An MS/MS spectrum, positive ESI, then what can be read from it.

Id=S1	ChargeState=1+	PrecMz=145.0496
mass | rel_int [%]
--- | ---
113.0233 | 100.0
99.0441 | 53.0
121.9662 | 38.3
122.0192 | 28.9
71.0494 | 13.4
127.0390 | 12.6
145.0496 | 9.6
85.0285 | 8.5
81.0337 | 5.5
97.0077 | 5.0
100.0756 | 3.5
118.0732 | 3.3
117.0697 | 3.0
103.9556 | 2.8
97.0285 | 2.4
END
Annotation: Main product ions: 127.0390 C6H7O3+, 113.0233 C5H5O3+, 99.0441 C5H7O2+, 71.0494 C4H7O+. Ion formula C6H9O4+; adduct and structure open. Confidence 1.00. Retention time: 7.3 min.

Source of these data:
Sample origin: Solanum lycopersicum
Acquired on: Q Exactive
Material: Seedling
Extract: methanol-water (1:1)
Time: 2 days post planting
Method: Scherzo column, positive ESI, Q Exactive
Study: Tomato Endophyte Positive Mode
Repository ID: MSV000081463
